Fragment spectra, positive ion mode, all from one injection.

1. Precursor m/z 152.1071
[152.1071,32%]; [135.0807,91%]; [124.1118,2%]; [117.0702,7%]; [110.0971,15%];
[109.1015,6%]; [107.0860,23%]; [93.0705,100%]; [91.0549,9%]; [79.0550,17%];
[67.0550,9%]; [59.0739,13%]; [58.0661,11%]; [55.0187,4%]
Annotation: Composition C9H14NO+; not identified further. (p = 1.00).
Fragment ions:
152.1071 = precursor
135.0807 = C9H11O+ loss of NH3
117.0702 = C9H9+ loss of H2O + NH3
110.0971 = C7H12N+ loss of C2H2O
109.1015 = C8H13+ loss of HNCO
107.0860 = C8H11+ loss of CH3NO
93.0705 = C7H9+ loss of C2H5NO
91.0549 = C7H7+ loss of C2H7NO
79.0550 = C6H7+ loss of C3H7NO
67.0550 = C5H7+ loss of C4H7NO
58.0661 = C3H8N+ loss of C6H6O

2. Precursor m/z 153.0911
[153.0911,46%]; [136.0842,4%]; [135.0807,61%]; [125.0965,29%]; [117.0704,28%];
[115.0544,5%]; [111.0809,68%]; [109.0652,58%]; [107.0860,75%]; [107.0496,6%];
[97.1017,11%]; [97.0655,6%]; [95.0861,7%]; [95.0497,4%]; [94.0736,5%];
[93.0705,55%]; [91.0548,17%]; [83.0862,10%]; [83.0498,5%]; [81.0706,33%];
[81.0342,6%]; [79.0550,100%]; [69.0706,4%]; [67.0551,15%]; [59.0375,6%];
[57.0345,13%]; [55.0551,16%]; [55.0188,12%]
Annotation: Composition C9H13O2+; not identified further. (p = 1.00).
Fragment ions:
153.0911 = precursor
135.0807 = C9H11O+ loss of H2O
125.0965 = C8H13O+ loss of CO
117.0704 = C9H9+ loss of 2 H2O
111.0809 = C7H11O+ loss of C2H2O
109.0652 = C7H9O+ loss of C2H4O
107.0860 = C8H11+ loss of CH2O2
107.0496 = C7H7O+ loss of C2H6O
97.1017 = C7H13+ loss of C2O2
97.0655 = C6H9O+ loss of C3H4O
95.0861 = C7H11+ loss of C2H2O2
93.0705 = C7H9+ loss of C2H4O2
91.0548 = C7H7+ loss of C2H6O2
83.0862 = C6H11+ loss of C3H2O2
83.0498 = C5H7O+ loss of C4H6O
81.0706 = C6H9+ loss of C3H4O2
81.0342 = C5H5O+ loss of C4H8O
79.0550 = C6H7+ loss of C3H6O2
69.0706 = C5H9+ loss of C4H4O2
67.0551 = C5H7+ loss of C4H6O2
57.0345 = C3H5O+ loss of C6H8O
55.0551 = C4H7+ loss of C5H6O2
55.0188 = C3H3O+ loss of C6H10O

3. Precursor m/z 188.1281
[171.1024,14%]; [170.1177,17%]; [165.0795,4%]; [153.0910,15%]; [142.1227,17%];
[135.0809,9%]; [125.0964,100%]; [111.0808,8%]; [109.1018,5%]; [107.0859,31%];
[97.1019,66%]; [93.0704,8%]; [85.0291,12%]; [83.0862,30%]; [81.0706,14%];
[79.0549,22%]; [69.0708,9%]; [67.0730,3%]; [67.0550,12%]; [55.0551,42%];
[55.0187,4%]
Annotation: C9H18NO3+; most likely C9H17NO3 as [M+H]+. No structure assigned. Class: Fatty Acyls. (p = 0.93).
Fragment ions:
171.1024 = C9H15O3+ loss of NH3
170.1177 = C9H16NO2+ loss of H2O
153.0910 = C9H13O2+ loss of H2O + NH3
142.1227 = C8H16NO+ loss of CH2O2
135.0809 = C9H11O+ loss of 2 H2O + NH3
125.0964 = C8H13O+ loss of CH5NO2
111.0808 = C7H11O+ loss of C2H7NO2
109.1018 = C8H13+ loss of CH5NO3
107.0859 = C8H11+ loss of CH7NO3
97.1019 = C7H13+ loss of C2H5NO3
93.0704 = C7H9+ loss of C2H9NO3
85.0291 = C4H5O2+
83.0862 = C6H11+
81.0706 = C6H9+
79.0549 = C6H7+
69.0708 = C5H9+
67.0550 = C5H7+
55.0551 = C4H7+
55.0187 = C3H3O+

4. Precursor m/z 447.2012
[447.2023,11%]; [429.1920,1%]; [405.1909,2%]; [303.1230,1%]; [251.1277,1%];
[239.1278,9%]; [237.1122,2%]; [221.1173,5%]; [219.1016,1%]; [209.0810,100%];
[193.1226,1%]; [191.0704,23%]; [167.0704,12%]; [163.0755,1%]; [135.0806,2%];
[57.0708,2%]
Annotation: C24H31O8+; most likely C24H30O8 as [M+H]+. No structure assigned. (p = 0.94).
Fragment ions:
447.2023 = precursor
239.1278 = C13H19O4+
221.1173 = C13H17O3+
209.0810 = C11H13O4+
191.0704 = C11H11O3+
167.0704 = C9H11O3+

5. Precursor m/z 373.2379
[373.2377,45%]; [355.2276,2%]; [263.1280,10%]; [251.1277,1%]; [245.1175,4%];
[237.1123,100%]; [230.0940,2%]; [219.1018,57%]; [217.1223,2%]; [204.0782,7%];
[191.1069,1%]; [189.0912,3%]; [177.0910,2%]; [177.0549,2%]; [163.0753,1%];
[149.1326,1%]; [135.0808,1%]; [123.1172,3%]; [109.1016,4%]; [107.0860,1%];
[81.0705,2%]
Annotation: Composition C23H33O4+; not identified further. (p = 1.00).
Fragment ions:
373.2377 = precursor
263.1280 = C15H19O4+
245.1175 = C15H17O3+
237.1123 = C13H17O4+
219.1018 = C13H15O3+
109.1016 = C8H13+

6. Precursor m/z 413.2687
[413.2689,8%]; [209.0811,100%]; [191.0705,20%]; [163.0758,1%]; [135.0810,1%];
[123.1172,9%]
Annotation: Tentative composition C26H37O4+. Class: Prenol lipids. (p = 0.88).
Fragment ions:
413.2689 = precursor
209.0811 = C11H13O4+
191.0705 = C11H11O3+
123.1172 = C9H15+

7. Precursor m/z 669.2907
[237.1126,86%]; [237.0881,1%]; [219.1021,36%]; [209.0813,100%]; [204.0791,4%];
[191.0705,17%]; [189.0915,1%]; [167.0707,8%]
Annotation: Composition C36H45O12+; not identified further. (p = 0.96).
Fragment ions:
237.1126 = C13H17O4+
219.1021 = C13H15O3+
209.0813 = C11H13O4+
191.0705 = C11H11O3+
167.0707 = C9H11O3+

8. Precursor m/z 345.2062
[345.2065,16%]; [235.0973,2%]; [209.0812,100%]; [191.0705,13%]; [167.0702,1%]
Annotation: Composition C21H29O4+; not identified further. (p = 0.99).
Fragment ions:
345.2065 = precursor
209.0812 = C11H13O4+
191.0705 = C11H11O3+

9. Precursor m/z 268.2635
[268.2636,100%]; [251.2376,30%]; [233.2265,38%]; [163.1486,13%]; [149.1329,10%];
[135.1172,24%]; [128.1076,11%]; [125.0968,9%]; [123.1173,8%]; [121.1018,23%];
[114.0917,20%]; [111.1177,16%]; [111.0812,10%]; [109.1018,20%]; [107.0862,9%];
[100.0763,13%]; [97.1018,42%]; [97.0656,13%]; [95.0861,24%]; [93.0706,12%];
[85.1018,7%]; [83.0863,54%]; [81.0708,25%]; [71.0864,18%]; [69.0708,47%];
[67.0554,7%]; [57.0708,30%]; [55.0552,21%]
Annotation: Composition C17H34NO+; not identified further. Class: Fatty Acyls. (p = 1.00).
Fragment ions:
268.2636 = precursor
251.2376 = C17H31O+ loss of NH3
233.2265 = C17H29+ loss of H2O + NH3
135.1172 = C10H15+
128.1076 = C7H14NO+
125.0968 = C8H13O+
123.1173 = C9H15+
121.1018 = C9H13+
114.0917 = C6H12NO+
111.1177 = C8H15+
111.0812 = C7H11O+
109.1018 = C8H13+
107.0862 = C8H11+
100.0763 = C5H10NO+
97.1018 = C7H13+
97.0656 = C6H9O+
95.0861 = C7H11+
93.0706 = C7H9+
85.1018 = C6H13+
83.0863 = C6H11+
81.0708 = C6H9+
71.0864 = C5H11+
69.0708 = C5H9+
67.0554 = C5H7+
57.0708 = C4H9+
55.0552 = C4H7+

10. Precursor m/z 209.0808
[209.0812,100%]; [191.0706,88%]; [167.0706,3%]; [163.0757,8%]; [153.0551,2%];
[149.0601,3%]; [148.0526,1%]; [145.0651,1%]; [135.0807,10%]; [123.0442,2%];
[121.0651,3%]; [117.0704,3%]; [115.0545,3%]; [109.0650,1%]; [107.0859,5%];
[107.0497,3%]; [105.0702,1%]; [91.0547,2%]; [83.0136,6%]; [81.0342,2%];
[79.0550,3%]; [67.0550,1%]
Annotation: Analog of 1H-2-benzopyran-1-one, 6,8-dihydroxy-3-methyl- (Cc1cc2cc(O)cc(O)c2c(=O)o1); mass difference +16.0313, +CH4. Ion C11H13O4+, neutral C11H12O4. Treat the relationship as a lead only.
Fragment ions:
209.0812 = precursor
191.0706 = C11H11O3+ loss of H2O
167.0706 = C9H11O3+ loss of C2H2O
163.0757 = C10H11O2+ loss of CH2O2
153.0551 = C8H9O3+ loss of C3H4O
135.0807 = C9H11O+ loss of C2H2O3
109.0650 = C7H9O+
107.0497 = C7H7O+

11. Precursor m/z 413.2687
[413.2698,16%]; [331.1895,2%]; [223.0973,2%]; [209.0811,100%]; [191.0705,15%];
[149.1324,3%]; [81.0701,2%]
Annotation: Composition C26H37O4+; not identified further. Class: Prenol lipids. (p = 0.94).
Fragment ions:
413.2698 = precursor
209.0811 = C11H13O4+
191.0705 = C11H11O3+

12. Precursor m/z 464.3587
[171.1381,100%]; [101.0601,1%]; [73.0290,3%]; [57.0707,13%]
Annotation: Tetraethylene glycol di(2-ethylhexanoate), CCCCC(CC)C(=O)OCCOCCOCCOCCOC(=O)C(CC)CCCC; C24H46O7, [M+NH4]+. No standard was run. Class: Fatty Acyls. (p = 0.91).
Fragment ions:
171.1381 = C10H19O2+ from *CCOC(=O)C(CC)CCCC
57.0707 = C4H9+ from *CCCC
Structure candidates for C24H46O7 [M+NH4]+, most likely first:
Tetraethylene glycol di(2-ethylhexanoate), CCCCC(CC)C(=O)OCCOCCOCCOCCOC(=O)C(CC)CCCC (0.91)
other (0.09)

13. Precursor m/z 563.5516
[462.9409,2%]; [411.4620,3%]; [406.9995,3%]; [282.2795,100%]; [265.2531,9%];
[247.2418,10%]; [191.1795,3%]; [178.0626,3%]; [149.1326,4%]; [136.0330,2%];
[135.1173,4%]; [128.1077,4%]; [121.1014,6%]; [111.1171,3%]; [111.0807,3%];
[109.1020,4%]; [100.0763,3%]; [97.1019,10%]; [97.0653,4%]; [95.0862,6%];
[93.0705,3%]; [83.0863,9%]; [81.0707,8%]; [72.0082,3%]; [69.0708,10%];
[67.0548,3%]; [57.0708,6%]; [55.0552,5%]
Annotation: Composition C36H71N2O2+; not identified further. Class: Fatty Acyls. (p = 1.00).
Fragment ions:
282.2795 = C18H36NO+
265.2531 = C18H33O+
247.2418 = C18H31+
135.1173 = C10H15+
128.1077 = C7H14NO+
121.1014 = C9H13+
109.1020 = C8H13+
97.1019 = C7H13+
95.0862 = C7H11+
83.0863 = C6H11+
81.0707 = C6H9+
69.0708 = C5H9+
57.0708 = C4H9+
55.0552 = C4H7+

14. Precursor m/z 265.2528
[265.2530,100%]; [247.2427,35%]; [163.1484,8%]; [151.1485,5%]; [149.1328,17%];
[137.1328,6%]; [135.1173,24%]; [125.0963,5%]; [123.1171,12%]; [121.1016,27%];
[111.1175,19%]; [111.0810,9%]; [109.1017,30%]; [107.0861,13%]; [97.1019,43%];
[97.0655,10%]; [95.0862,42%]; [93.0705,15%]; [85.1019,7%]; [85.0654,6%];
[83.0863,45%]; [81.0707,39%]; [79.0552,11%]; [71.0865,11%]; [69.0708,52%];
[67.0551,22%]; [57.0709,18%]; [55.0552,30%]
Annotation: C18H33O+; most likely C18H34O2 as [M+H-H2O]+. No structure assigned. Class: Fatty Acyls. (p = 0.93).
Fragment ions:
265.2530 = precursor
247.2427 = C18H31+ loss of H2O
163.1484 = C12H19+
151.1485 = C11H19+
149.1328 = C11H17+
137.1328 = C10H17+
135.1173 = C10H15+
125.0963 = C8H13O+
123.1171 = C9H15+
121.1016 = C9H13+
111.1175 = C8H15+
111.0810 = C7H11O+
109.1017 = C8H13+
107.0861 = C8H11+
97.1019 = C7H13+
97.0655 = C6H9O+
95.0862 = C7H11+
93.0705 = C7H9+
85.1019 = C6H13+
85.0654 = C5H9O+
83.0863 = C6H11+
81.0707 = C6H9+
79.0552 = C6H7+
71.0865 = C5H11+
69.0708 = C5H9+
67.0551 = C5H7+
57.0709 = C4H9+
55.0552 = C4H7+

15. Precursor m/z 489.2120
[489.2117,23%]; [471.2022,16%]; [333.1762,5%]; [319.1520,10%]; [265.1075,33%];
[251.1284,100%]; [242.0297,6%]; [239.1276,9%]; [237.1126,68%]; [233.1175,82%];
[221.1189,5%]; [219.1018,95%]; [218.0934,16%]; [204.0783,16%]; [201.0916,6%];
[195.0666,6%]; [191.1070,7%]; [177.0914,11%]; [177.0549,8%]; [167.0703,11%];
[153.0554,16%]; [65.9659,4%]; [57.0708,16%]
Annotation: Composition C26H33O9+; not identified further. (p = 0.92).
Fragment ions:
489.2117 = precursor
471.2022 = C26H31O8+ loss of H2O
265.1075 = C14H17O5+
251.1284 = C14H19O4+
239.1276 = C13H19O4+
237.1126 = C13H17O4+
233.1175 = C14H17O3+
219.1018 = C13H15O3+
218.0934 = C13H14O3+•
204.0783 = C12H12O3+•
201.0916 = C13H13O2+
195.0666 = C10H11O4+
191.1070 = C12H15O2+
177.0914 = C11H13O2+
177.0549 = C10H9O3+
167.0703 = C9H11O3+
153.0554 = C8H9O3+
57.0708 = C4H9+

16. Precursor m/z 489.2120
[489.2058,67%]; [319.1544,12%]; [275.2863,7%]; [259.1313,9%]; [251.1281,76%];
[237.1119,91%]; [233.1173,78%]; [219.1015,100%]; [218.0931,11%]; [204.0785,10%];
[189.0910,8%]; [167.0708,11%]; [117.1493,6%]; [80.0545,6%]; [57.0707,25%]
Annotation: Unassigned.

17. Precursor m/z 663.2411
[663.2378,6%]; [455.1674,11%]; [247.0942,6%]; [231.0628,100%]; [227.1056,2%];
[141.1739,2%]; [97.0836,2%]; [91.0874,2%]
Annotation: Composition C34H40NaO12+; not identified further. Class: Organooxygen compounds. (p = 0.95).
Fragment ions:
663.2378 = precursor
455.1674 = C23H28NaO8+
247.0942 = C12H16NaO4+
231.0628 = C11H12NaO4+

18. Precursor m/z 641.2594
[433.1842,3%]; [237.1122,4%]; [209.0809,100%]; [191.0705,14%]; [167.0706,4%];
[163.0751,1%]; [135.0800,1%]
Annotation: Composition C34H41O12+; not identified further. (p = 0.93).
Fragment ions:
209.0809 = C11H13O4+
191.0705 = C11H11O3+

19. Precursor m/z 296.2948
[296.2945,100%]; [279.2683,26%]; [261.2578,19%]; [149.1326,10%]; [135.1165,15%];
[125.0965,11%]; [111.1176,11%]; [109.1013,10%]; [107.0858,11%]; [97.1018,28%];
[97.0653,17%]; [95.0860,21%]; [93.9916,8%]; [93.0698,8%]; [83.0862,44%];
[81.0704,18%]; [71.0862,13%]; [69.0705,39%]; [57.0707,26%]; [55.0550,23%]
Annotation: Composition C19H38NO+; not identified further. Class: Fatty Acyls. (p = 1.00).
Fragment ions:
296.2945 = precursor
279.2683 = C19H35O+ loss of NH3
261.2578 = C19H33+ loss of H2O + NH3
149.1326 = C11H17+
135.1165 = C10H15+
125.0965 = C8H13O+
111.1176 = C8H15+
109.1013 = C8H13+
107.0858 = C8H11+
97.1018 = C7H13+
97.0653 = C6H9O+
95.0860 = C7H11+
93.0698 = C7H9+
83.0862 = C6H11+
81.0704 = C6H9+
71.0862 = C5H11+
69.0705 = C5H9+
57.0707 = C4H9+
55.0550 = C4H7+

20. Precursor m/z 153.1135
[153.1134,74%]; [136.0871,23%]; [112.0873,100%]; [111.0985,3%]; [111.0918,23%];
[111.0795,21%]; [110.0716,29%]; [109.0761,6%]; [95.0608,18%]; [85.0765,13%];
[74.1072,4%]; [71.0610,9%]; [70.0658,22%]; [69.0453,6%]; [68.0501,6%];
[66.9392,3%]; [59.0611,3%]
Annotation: Composition C7H13N4+; not identified further. (p = 1.00).
Fragment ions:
153.1134 = precursor
136.0871 = C7H10N3+ loss of NH3
112.0873 = C5H10N3+ loss of C2H3N
111.0918 = C6H11N2+ loss of CH2N2
110.0716 = C5H8N3+ loss of C2H5N
109.0761 = C6H9N2+ loss of CH4N2
95.0608 = C5H7N2+ loss of C2H6N2
85.0765 = C4H9N2+ loss of C3H4N2
71.0610 = C3H7N2+ loss of C4H6N2
70.0658 = C4H8N+ loss of C3H5N3
69.0453 = C3H5N2+ loss of C4H8N2
68.0501 = C4H6N+ loss of C3H7N3

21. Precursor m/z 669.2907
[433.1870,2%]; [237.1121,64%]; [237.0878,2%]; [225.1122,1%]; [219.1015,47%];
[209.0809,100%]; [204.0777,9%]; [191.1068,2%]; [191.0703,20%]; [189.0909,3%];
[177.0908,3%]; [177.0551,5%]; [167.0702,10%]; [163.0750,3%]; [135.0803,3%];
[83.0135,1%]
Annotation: Composition C36H45O12+; not identified further. (p = 0.96).
Fragment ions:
237.1121 = C13H17O4+
219.1015 = C13H15O3+
209.0809 = C11H13O4+
191.0703 = C11H11O3+
177.0551 = C10H9O3+
167.0702 = C9H11O3+

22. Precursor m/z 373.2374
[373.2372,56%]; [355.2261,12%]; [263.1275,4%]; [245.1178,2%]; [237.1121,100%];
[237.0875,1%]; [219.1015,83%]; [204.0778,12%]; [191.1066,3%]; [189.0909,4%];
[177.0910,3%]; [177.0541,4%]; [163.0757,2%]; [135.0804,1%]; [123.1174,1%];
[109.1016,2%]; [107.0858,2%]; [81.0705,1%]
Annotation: Composition C23H33O4+; not identified further. (p = 1.00).
Fragment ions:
373.2372 = precursor
237.1121 = C13H17O4+
219.1015 = C13H15O3+
204.0778 = C12H12O3+•
189.0909 = C12H13O2+
177.0541 = C10H9O3+
